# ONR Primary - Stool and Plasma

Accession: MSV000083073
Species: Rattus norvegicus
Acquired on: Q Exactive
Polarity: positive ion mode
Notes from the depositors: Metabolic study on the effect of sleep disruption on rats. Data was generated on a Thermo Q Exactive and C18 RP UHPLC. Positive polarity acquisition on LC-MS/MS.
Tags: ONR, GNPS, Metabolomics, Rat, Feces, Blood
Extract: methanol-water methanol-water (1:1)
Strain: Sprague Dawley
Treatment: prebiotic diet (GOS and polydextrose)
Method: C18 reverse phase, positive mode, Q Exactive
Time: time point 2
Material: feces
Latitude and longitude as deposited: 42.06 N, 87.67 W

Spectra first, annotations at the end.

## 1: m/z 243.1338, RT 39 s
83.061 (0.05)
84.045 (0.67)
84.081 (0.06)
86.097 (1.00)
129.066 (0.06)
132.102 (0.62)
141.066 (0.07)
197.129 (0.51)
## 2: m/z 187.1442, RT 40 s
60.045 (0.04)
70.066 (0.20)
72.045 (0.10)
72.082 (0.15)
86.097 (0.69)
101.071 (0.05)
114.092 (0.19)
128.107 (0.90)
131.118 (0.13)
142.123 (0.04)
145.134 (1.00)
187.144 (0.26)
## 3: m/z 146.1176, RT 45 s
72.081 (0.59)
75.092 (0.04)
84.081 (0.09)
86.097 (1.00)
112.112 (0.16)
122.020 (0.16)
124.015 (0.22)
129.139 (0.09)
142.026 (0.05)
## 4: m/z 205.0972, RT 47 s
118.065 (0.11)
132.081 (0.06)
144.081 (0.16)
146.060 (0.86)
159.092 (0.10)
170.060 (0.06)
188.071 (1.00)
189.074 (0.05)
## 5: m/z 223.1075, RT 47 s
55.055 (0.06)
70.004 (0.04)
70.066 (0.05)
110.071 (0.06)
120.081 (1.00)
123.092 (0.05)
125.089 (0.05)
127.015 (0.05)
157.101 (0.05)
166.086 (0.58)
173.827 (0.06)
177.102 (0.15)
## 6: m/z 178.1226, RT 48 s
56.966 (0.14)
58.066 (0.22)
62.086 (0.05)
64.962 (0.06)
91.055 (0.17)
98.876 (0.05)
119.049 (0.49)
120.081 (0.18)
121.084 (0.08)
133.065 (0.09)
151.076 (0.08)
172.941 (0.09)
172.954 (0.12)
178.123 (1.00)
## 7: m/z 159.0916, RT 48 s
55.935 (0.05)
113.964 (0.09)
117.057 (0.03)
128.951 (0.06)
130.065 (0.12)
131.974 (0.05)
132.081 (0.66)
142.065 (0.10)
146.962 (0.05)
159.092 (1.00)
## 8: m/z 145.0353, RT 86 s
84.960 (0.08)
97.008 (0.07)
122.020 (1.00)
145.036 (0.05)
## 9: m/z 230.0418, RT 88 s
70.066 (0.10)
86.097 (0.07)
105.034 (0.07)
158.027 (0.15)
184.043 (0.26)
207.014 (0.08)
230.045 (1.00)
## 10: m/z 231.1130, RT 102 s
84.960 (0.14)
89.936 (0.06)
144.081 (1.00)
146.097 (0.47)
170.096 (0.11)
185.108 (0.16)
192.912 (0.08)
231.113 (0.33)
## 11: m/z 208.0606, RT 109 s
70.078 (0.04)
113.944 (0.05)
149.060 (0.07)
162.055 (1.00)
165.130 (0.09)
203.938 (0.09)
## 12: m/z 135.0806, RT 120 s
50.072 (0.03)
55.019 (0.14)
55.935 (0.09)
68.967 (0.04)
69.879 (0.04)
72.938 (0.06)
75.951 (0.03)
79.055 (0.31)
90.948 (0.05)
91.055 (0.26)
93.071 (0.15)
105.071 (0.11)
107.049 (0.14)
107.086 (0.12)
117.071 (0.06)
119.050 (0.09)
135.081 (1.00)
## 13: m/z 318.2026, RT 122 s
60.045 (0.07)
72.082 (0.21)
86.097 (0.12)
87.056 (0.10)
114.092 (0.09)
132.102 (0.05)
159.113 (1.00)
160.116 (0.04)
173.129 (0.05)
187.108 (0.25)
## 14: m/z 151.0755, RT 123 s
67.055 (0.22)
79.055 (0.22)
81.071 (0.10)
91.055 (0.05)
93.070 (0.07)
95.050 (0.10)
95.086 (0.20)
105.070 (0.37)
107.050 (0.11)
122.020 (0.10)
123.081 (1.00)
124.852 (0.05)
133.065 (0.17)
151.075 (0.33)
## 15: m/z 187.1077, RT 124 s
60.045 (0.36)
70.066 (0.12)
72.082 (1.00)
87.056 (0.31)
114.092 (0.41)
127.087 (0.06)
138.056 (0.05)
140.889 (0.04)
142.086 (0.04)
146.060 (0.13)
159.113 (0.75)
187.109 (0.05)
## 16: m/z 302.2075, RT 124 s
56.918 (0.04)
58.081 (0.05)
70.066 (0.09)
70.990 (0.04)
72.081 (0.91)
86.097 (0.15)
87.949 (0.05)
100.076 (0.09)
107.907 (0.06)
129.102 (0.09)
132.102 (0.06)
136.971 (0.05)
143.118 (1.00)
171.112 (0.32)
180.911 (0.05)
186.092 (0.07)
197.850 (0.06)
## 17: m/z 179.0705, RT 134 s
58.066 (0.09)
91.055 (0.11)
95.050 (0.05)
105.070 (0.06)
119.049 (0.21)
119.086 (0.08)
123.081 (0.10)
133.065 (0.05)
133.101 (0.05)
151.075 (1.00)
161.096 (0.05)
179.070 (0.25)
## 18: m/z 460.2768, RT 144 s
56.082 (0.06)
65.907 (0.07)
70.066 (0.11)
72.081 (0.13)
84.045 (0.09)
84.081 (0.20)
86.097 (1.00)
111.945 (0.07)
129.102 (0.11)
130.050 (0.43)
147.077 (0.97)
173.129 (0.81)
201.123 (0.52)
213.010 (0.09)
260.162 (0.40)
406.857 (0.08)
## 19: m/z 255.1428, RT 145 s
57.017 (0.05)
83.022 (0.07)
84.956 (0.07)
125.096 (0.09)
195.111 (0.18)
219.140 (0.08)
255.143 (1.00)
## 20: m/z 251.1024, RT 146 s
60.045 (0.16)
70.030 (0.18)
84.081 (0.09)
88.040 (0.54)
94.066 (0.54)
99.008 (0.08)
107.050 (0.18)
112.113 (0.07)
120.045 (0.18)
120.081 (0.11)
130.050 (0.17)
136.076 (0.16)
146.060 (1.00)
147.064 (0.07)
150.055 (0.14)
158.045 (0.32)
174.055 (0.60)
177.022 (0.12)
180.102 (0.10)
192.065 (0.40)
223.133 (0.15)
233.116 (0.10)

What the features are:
1 (243.1338): The ion is C11H19N2O4+. Class: Carboxylic acids and derivatives.
Peaks: 83.061 C4H7N2+; 84.045 C4H6NO+; 84.081 C5H10N+; 86.097 C5H12N+; 129.066 C5H9N2O2+; 132.102 C6H14NO2+; 141.066 C6H9N2O2+; 197.129 C10H17N2O2+
2 (187.1442): Likely formula C9H18N2O2 ([M+H]+, ion C9H19N2O2+). Class: Carboxylic acids and derivatives.
Chance of each structure for C9H18N2O2 [M+H]+: N-(5-acetamidopentyl)acetamide, CC(=O)NCCCCCNC(C)=O, p=0.14; N-(4-acetamidobutyl)propanamide, CCC(=O)NCCCCNC(C)=O (in silico), p=0.05; none of these, p=0.81
Peaks: 60.045 C2H6NO+; 70.066 C4H8N+; 72.045 C3H6NO+; 72.082 C4H10N+; 86.097 C5H12N+; 101.071 C4H9N2O+; 114.092 C6H12NO+; 128.107 C7H14NO+; 131.118 C6H15N2O+; 142.123 C8H16NO+; 145.134 C7H17N2O+; 187.144 precursor
3 (146.1176): The ion is C7H16NO2+. Class: Carboxylic acids and derivatives.
Peaks: 72.081 C4H10N+; 84.081 C5H10N+; 86.097 C5H12N+
4 (205.0972): [M+H]+, C11H12N2O2, NC(Cc1c[nH]c2ccccc12)C(=O)O, Tryptophan [level 2] The isomer O=C(O)CNCc1c[nH]c2ccccc12 fits about as well. Class: Organoheterocyclic compounds / Indoles and derivatives.
Peaks: 118.065 C8H8N+; 132.081 C9H10N+; 144.081 C10H10N+; 146.060 C9H8NO+; 159.092 C10H11N2+; 170.060 C11H8NO+; 188.071 C11H10NO2+
5 (223.1075): Glycyl-phenylalanine, NCC(=O)NC(Cc1ccccc1)C(=O)O or a close isomer (C11H14N2O3, [M+H]+). Class: Carboxylic acids and derivatives.
Chance of each structure for C11H14N2O3 [M+H]+: Glycyl-phenylalanine, NCC(=O)NC(Cc1ccccc1)C(=O)O, p=0.91; none of these, p=0.09
Peaks: 55.055 C4H7+; 70.066 C4H8N+; 120.081 C8H10N+; 123.092 C7H11N2+; 127.015 C4H3N2O3+; 166.086 C9H12NO2+; 177.102 C10H13N2O+
6 (178.1226): Likely formula C11H15NO ([M+H]+, ion C11H16NO+).
Peaks: 58.066 C3H8N+; 91.055 C7H7+; 119.049 C8H7O+; 120.081 C8H10N+; 133.065 C9H9O+; 178.123 precursor
7 (159.0916): The ion is C10H11N2+.
Peaks: 130.065 C9H8N+; 132.081 C9H10N+; 142.065 C10H8N+; 159.092 precursor
8 (145.0353): Unknown.
9 (230.0418): Unknown.
10 (231.1130): Likely formula C13H14N2O2 ([M+H]+, ion C13H15N2O2+).
Peaks: 144.081 C10H10N+; 146.097 C10H12N+; 170.096 C12H12N+; 185.108 C12H13N2+; 231.113 precursor
11 (208.0606): Likely formula C10H9NO4 ([M+H]+, ion C10H10NO4+).
Peaks: 149.060 C9H9O2+; 162.055 C9H8NO2+
12 (135.0806): The ion is C9H11O+.
Chance of each structure for C9H12O2 [M+H-H2O]+: 3a-hydroxy-5,6,7,7a-tetrahydro-4H-inden-1-one, O=C1C=CC2(O)CCCCC12, p=0.05; 7-hydroxy-3a,4,5,6,7,7a-hexahydroinden-1-one, O=C1C=CC2CCCC(O)C12, p=0.03; 3-(cyclohexen-1-yl)prop-2-enoic acid, O=C(O)C=CC1=CCCCC1, p=0.03; none of these, p=0.89
Peaks: 55.019 C3H3O+; 79.055 C6H7+; 91.055 C7H7+; 93.071 C7H9+; 105.071 C8H9+; 107.049 C7H7O+; 107.086 C8H11+; 117.071 C9H9+; 119.050 C8H7O+; 135.081 precursor
13 (318.2026): Likely formula C14H27N3O5 ([M+H]+, ion C14H28N3O5+). Class: Carboxylic acids and derivatives.
Chance of each structure for C14H27N3O5 [M+H]+: Ser-Val-Leu, CC(C)CC(NC(=O)C(NC(=O)C(N)CO)C(C)C)C(=O)O, p=0.15; Ser-Val-Ile, CCC(C)C(NC(=O)C(NC(=O)C(N)CO)C(C)C)C(=O)O, p=0.12; none of these, p=0.73
Peaks: 60.045 C2H6NO+; 72.082 C4H10N+; 86.097 C5H12N+; 87.056 C3H7N2O+; 114.092 C6H12NO+; 132.102 C6H14NO2+; 159.113 C7H15N2O2+; 173.129 C8H17N2O2+; 187.108 C8H15N2O3+
14 (151.0755): The ion is C9H11O2+.
Chance of each structure for C9H12O3 [M+H-H2O]+: 4-(cyclopenten-1-yl)-4-oxobutanoic acid, O=C(O)CCC(=O)C1=CCCC1, p=0.12; 3-(4-oxocyclohex-2-en-1-yl)propanoic acid, O=C(O)CCC1C=CC(=O)CC1, p=0.08; none of these, p=0.80
Peaks: 67.055 C5H7+; 79.055 C6H7+; 81.071 C6H9+; 91.055 C7H7+; 93.070 C7H9+; 95.050 C6H7O+; 95.086 C7H11+; 105.070 C8H9+; 107.050 C7H7O+; 123.081 C8H11O+; 133.065 C9H9O+; 151.075 precursor
15 (187.1077): The ion is C8H15N2O3+. Class: Carboxylic acids and derivatives.
Chance of each structure for C8H14N2O3 [M+H]+: 3-(hydroxymethyl)-6-propan-2-ylpiperazine-2,5-dione, CC(C)C1NC(=O)C(CO)NC1=O, p=0.33; none of these, p=0.67
Peaks: 60.045 C2H6NO+; 70.066 C4H8N+; 72.082 C4H10N+; 87.056 C3H7N2O+; 114.092 C6H12NO+; 127.087 C6H11N2O+; 138.056 C7H8NO2+; 142.086 C7H12NO2+; 159.113 C7H15N2O2+; 187.109 precursor
16 (302.2075): Likely formula C14H27N3O4 ([M+H]+, ion C14H28N3O4+).
Chance of each structure for C14H27N3O4 [M+H]+: Ala-Val-Ile, CCC(C)C(NC(=O)C(NC(=O)C(C)N)C(C)C)C(=O)O, p=0.17; Ala-Val-Leu, CC(C)CC(NC(=O)C(NC(=O)C(C)N)C(C)C)C(=O)O, p=0.12; none of these, p=0.71
Peaks: 70.066 C4H8N+; 72.081 C4H10N+; 86.097 C5H12N+; 100.076 C5H10NO+; 129.102 C6H13N2O+; 132.102 C6H14NO2+; 143.118 C7H15N2O+; 171.112 C8H15N2O2+
17 (179.0705): The ion is C10H11O3+.
Peaks: 91.055 C7H7+; 95.050 C6H7O+; 105.070 C8H9+; 119.049 C8H7O+; 123.081 C8H11O+; 133.065 C9H9O+; 151.075 C9H11O2+; 179.070 precursor
18 (460.2768): Likely formula C20H37N5O7 ([M+H]+, ion C20H38N5O7+).
Peaks: 70.066 C4H8N+; 72.081 C4H10N+; 84.045 C4H6NO+; 84.081 C5H10N+; 86.097 C5H12N+; 129.102 C6H13N2O+; 130.050 C5H8NO3+; 147.077 C5H11N2O3+; 173.129 C8H17N2O2+; 201.123 C9H17N2O3+; 260.162 C11H22N3O4+
19 (255.1428): No annotation.
20 (251.1024): C12H14N2O4, [M+H]+: CC(=O)NC(CC(=O)c1ccccc1N)C(=O)O or an isomer (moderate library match).
Peaks: 60.045 C2H6NO+; 70.030 C3H4NO+; 88.040 C3H6NO2+; 94.066 C6H8N+; 99.008 C4H3O3+; 120.045 C7H6NO+; 130.050 C5H8NO3+; 136.076 C8H10NO+; 146.060 C9H8NO+; 150.055 C8H8NO2+; 158.045 C6H8NO4+; 174.055 C10H8NO2+; 192.065 C10H10NO3+
